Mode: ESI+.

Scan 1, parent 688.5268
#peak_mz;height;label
184.072;4;
233.226;4;
251.235;7;
325.274;100;C20H37O3+
326.276;29;
364.260;42;C18H39NO4P+
365.264;13;
549.522;8;C36H69O3+
550.522;4;
688.526;6;precursor
Annotation?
The ion is C38H75NO7P+. Class: Glycerophospholipids. Observed at 440 s.

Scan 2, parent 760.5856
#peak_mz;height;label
184.073;100;C5H15NO4P+
576.508;4;
577.520;13;C37H69O4+
577.555;6;C38H73O3+
578.518;3;
578.557;5;
760.587;23;precursor
Identity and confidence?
Fragments are those of a phosphatidylcholine. Mass fits PC 34:1, C42H82NO8P, as [M+H]+. Observed at 886 s.

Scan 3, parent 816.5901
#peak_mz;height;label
71.085;6;C5H11+
85.101;4;C6H13+
86.097;12;C5H12N+
184.073;100;
185.072;6;
633.550;4;
757.514;19;C43H75NaO7P+ loss of C3H9N
757.551;13;
758.522;11;C43H76NaO7P+•
816.586;52;precursor
Best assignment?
The ion is C46H84NNaO7P+. Class: Glycerophospholipids. Another ion of the same compound would help confirm this. Observed at 345 s.

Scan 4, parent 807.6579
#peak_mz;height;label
184.073;100;C5H15NO4P+
185.076;6;
625.517;4;
807.658;25;precursor
Best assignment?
The ion is C44H92N2O8P+. Class: Glycerophospholipids. Observed at 881 s.

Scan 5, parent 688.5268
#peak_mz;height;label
133.085;6;
184.074;7;C5H15NO4P+
233.226;4;
325.273;100;C20H37O3+
326.278;25;
327.278;6;
364.259;27;C18H39NO4P+
365.263;6;
549.523;14;C36H69O3+
688.527;5;precursor
What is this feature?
The ion is C38H75NO7P+. Class: Glycerophospholipids. Observed at 412 s.

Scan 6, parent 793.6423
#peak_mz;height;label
184.073;100;C5H15NO4P+
185.077;5;
793.640;29;precursor
Annotation?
Ion C43H90N2O8P+, likely [M+NH4]+ of C43H86NO8P; structure open. Class: Glycerophospholipids. Observed at 290 s.

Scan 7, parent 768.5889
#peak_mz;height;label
146.981;6;
184.073;100;C5H15NO4P+
185.077;7;
768.592;30;precursor
Best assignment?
[M+H]+ of PC O-36:4, C44H82NO7P. Observed at 258 s.

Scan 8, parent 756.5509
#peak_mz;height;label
164.008;4;
184.073;100;C5H15NO4P+
445.230;4;
488.275;27;C24H43NO7P+
489.277;11;
502.290;4;
710.508;7;C40H73NO7P+ loss of C2H6O
711.515;3;
756.555;10;precursor
Which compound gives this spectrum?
Fragments are those of a phosphatidylcholine. Mass fits PC 34:3, C42H78NO8P, as [M+H]+. Observed at 859 s.

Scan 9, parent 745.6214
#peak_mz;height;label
184.073;100;C5H15NO4P+
185.076;7;
563.503;3;
563.536;5;C37H71O3+
745.618;11;precursor
What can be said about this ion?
SM 37:1;O2, C42H85N2O6P, [M+H]+; sphingomyelin by its class-specific fragments. Observed at 878 s.

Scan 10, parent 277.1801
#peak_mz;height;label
55.018;8;C3H3O+
81.071;26;C6H9+
109.064;14;C7H9O+
109.073;7;
111.043;30;C6H7O2+
137.060;100;C8H9O2+
138.062;12;
147.116;8;C11H15+
175.112;11;C12H15O+
203.179;7;C15H23+ loss of C2H2O3
What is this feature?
The ion is C17H25O3+. Observed at 99 s.

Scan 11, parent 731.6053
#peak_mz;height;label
60.081;7;C3H10N+
86.096;45;C5H12N+
87.099;5;
125.000;25;C2H6O4P+
184.073;100;C5H15NO4P+
Best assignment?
Level 3: SM 36:1;O2 | C41H83N2O6P | [M+H]+. Observed at 401 s.

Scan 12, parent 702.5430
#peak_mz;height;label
184.072;10;
325.274;42;C20H37O3+
326.278;17;
339.289;100;C21H39O3+
340.294;25;
341.296;6;
364.261;33;C18H39NO4P+
365.265;9;
378.279;10;C26H36NO+
563.541;8;C37H71O3+
What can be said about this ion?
The ion is C39H77NO7P+. Class: Glycerophospholipids. Observed at 856 s.

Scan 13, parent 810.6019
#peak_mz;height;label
60.081;7;C3H10N+
86.096;29;C5H12N+
124.999;12;C2H6O4P+
184.073;100;C5H15NO4P+
185.076;6;
Annotation?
PC 38:4, C46H84NO8P, [M+H]+; phosphatidylcholine by its class-specific fragments. Observed at 559 s.

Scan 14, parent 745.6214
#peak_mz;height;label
184.073;100;C5H15NO4P+
185.076;6;
186.077;3;
745.616;10;precursor
What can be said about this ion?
Ion C42H86N2O6P+, likely [M+H]+ of C42H85N2O6P; structure open. Observed at 559 s.

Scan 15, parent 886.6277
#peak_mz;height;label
147.062;5;
184.073;64;C5H15NO4P+
412.220;7;
703.558;8;
704.561;6;
819.602;15;
821.582;7;C51H82O6P+ loss of CH7NO2
827.574;11;
828.562;14;C49H81O8P+•
886.630;100;precursor
Annotation?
Precursor ion composition C52H89NO8P+; no structure assigned. Observed at 857 s.

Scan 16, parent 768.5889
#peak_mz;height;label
184.073;100;C5H15NO4P+
768.587;21;precursor
What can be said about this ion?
Level 3: PC O-36:4 | C44H82NO7P | [M+H]+. Observed at 299 s.

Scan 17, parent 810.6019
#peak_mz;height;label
184.073;100;C5H15NO4P+
185.076;6;
810.600;51;precursor
What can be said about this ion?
Fragments are those of a phosphatidylcholine. Mass fits PC 38:4, C46H84NO8P, as [M+H]+. Observed at 531 s.

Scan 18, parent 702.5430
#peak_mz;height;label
57.070;12;C4H9+
184.074;16;C5H15NO4P+
325.273;68;C20H37O3+
326.275;12;
339.289;100;C21H39O3+
340.292;26;
364.261;46;C18H39NO4P+
365.263;11;
378.280;19;C26H36NO+
702.540;8;precursor
Best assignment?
The ion is C39H77NO7P+. Class: Glycerophospholipids. Observed at 575 s.

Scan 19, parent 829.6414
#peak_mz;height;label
184.072;100;
549.211;5;
647.435;10;C31H65N2NaO8P+
647.568;7;
670.628;6;C41H85NO3P+
743.464;6;
744.439;10;
770.562;7;C41H82NNaO8P+ loss of C3H9N
771.563;5;C40H81N2NaO8P+ loss of C4H10
829.641;56;precursor
Which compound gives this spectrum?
The ion is C44H91N2NaO8P+. Another ion of the same compound would help confirm this. Observed at 883 s.

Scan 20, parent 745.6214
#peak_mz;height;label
60.081;6;C3H10N+
86.096;42;C5H12N+
87.099;3;
98.984;3;
125.000;24;C2H6O4P+
184.073;100;C5H15NO4P+
185.076;12;
Annotation?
Level 3: SM 37:1;O2 | C42H85N2O6P | [M+H]+. Only the total of carbons and double bonds is known. Observed at 513 s.

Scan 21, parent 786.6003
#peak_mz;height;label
184.073;100;C5H15NO4P+
185.077;6;
786.600;36;precursor
What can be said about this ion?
PC 36:2, C44H84NO8P, [M+H]+; phosphatidylcholine by its class-specific fragments. Observed at 588 s.

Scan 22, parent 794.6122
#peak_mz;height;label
104.107;4;
124.999;3;
184.073;100;C5H15NO4P+
185.076;3;
739.519;5;
794.604;40;precursor
Which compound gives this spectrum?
Ion C46H85NO7P+, likely [M+H]+ of C46H84NO7P; structure open. Class: Glycerophospholipids. Observed at 851 s.

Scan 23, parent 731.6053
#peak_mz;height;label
60.081;16;C3H10N+
86.096;52;C5H12N+
87.103;3;
124.999;33;C2H6O4P+
166.063;5;C5H13NO3P+
184.073;100;C5H15NO4P+
185.076;6;
186.079;4;
What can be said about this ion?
Level 3: SM 36:1;O2 | C41H83N2O6P | [M+H]+. Observed at 366 s.

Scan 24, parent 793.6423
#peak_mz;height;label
184.073;100;C5H15NO4P+
185.076;5;
793.643;16;precursor
Annotation?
Ion C43H90N2O8P+, likely [M+NH4]+ of C43H86NO8P; structure open. Class: Glycerophospholipids. Observed at 394 s.

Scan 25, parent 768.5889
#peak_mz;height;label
133.085;5;
184.072;100;C9H12O4+•
328.235;7;
393.336;3;
667.458;4;
768.589;23;precursor
Best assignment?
[M+H]+ of PC O-36:4, C44H82NO7P (rule-based lipid annotation). Sum composition; the individual chains are not resolved. Observed at 202 s.

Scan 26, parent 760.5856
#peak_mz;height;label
60.081;8;C3H10N+
86.097;39;C5H12N+
87.100;3;
98.983;5;
125.000;17;C2H6O4P+
166.062;3;
184.073;100;C5H15NO4P+
185.076;8;
Annotation?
phosphatidylcholine; PC 34:1; C42H82NO8P; [M+H]+. Observed at 594 s.

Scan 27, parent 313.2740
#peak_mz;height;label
55.055;45;C4H7+
57.034;40;C3H5O+
57.070;100;C4H9+
58.037;32;
58.073;27;
67.055;47;C5H7+
81.068;24;
93.069;22;
141.069;22;
187.111;34;
What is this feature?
The ion is C19H37O3+. Observed at 377 s.

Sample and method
Organism or sample type: Tunicata
Instrument: 6545 Q-TOF LC/MS
Preparation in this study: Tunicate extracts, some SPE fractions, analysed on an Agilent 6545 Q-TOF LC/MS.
Method: Agilent 6545 Q-TOF LC/MS
Material: tunicate
Project: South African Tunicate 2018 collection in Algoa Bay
